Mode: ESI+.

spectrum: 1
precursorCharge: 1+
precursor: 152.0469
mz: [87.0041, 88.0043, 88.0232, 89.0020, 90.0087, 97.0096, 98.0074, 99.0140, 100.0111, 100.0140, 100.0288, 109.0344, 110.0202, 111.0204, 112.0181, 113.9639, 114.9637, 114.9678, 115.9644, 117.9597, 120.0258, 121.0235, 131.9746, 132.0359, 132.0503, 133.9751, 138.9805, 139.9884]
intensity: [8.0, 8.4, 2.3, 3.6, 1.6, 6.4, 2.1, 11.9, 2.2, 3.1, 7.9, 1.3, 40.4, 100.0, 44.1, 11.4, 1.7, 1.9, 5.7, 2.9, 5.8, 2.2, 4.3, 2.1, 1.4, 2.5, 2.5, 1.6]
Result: Unassigned. Retention 441 s.

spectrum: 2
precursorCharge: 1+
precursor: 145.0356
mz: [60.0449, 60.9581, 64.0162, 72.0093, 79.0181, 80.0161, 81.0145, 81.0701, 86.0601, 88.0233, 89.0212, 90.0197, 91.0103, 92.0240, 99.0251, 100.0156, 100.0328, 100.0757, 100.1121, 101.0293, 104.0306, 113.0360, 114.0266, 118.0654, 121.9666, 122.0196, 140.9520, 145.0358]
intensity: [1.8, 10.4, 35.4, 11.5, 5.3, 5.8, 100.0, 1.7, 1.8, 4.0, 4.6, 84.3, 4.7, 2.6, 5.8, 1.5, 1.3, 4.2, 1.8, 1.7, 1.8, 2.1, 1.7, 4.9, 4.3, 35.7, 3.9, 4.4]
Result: No confident match or formula. Retention 519 s.

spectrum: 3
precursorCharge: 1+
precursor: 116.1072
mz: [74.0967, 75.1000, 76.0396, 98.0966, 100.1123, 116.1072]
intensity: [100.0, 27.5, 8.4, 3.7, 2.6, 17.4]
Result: Ion formula C6H14NO+; adduct and structure open. Retention 397 s.
Peak assignments: 74.0967 C4H12N+ loss of C2H2O | 116.1072 precursor

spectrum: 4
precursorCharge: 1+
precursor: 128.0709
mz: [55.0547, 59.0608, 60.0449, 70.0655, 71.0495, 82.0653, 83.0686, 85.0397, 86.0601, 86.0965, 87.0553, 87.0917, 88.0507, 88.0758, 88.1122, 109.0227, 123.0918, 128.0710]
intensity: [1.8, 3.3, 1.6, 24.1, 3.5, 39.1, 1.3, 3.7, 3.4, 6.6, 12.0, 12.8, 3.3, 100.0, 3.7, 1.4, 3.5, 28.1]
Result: Ion formula C6H10NO2+; adduct and structure open. Retention 415 s.
Peak assignments: 70.0655 C4H8N+ loss of C2H2O2 | 82.0653 C5H8N+ loss of CH2O2 | 128.0710 precursor

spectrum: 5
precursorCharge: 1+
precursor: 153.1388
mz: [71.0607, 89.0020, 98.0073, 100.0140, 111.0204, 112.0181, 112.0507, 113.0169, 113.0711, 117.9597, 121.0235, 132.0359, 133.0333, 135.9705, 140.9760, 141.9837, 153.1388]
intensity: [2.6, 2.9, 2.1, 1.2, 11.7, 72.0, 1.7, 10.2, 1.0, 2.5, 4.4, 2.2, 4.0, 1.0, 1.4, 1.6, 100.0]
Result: Unassigned. Retention 417 s.

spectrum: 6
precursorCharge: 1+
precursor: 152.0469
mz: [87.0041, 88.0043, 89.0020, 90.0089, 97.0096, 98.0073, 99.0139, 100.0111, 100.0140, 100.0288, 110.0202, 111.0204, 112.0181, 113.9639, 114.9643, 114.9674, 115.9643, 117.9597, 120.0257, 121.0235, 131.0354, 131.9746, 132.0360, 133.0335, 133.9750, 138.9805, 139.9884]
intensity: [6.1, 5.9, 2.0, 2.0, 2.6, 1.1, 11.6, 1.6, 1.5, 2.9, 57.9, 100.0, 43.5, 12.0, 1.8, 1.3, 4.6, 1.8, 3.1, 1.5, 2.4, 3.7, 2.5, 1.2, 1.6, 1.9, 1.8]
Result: Unknown. Retention 430 s.

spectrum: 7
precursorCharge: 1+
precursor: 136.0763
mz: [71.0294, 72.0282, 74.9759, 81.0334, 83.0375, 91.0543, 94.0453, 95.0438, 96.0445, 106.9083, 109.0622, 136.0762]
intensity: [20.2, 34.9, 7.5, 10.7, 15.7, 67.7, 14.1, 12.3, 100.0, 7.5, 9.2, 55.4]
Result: Ion formula C8H10NO+; adduct and structure open. Retention 528 s.
Peak assignments: 81.0334 C5H5O+ loss of C3H5N | 91.0543 C7H7+ loss of CH3NO | 96.0445 C5H6NO+ loss of C3H4 | 136.0762 precursor

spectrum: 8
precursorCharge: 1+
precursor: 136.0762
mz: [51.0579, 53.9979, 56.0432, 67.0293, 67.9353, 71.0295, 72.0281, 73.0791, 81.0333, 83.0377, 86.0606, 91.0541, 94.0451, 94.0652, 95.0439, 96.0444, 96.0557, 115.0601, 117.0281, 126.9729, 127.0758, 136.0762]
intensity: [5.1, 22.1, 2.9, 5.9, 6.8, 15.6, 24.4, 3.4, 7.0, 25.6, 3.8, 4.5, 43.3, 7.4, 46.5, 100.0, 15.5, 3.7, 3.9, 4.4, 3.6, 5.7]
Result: Ion formula C8H10NO+; adduct and structure open. Retention 448 s.
Peak assignments: 53.9979 C2NO+ loss of C6H10 | 81.0333 C5H5O+ loss of C3H5N | 91.0541 C7H7+ loss of CH3NO | 94.0652 C6H8N+ loss of C2H2O | 96.0444 C5H6NO+ loss of C3H4 | 136.0762 precursor

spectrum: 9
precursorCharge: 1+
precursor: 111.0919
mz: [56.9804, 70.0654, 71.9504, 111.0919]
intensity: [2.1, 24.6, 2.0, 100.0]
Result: Ion formula C6H11N2+; adduct and structure open. Retention 389 s.
Peak assignments: 70.0654 C4H8N+ loss of C2H3N | 111.0919 precursor

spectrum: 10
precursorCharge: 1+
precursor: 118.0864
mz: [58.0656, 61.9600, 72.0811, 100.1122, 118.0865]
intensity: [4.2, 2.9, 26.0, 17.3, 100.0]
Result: Ion formula C5H12NO2+; adduct and structure open. Class: Carboxylic acids and derivatives. Retention 396 s.
Peak assignments: 58.0656 C3H8N+ loss of C2H4O2 | 72.0811 C4H10N+ loss of CH2O2 | 118.0865 precursor

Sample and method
Sample origin: Staphylococcus aureus
Acquired on: Q Exactive
Preparation in this study: Culture supernatant sampled every 30 min; reverse-phase C18 LC-MS/MS on a Q Exactive, electrospray positive mode.
Material: culture supernatant
Method: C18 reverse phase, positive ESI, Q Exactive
Strain: USA300
Medium: cation-adjusted Mueller-Hinton broth
Time: 210 min
Study: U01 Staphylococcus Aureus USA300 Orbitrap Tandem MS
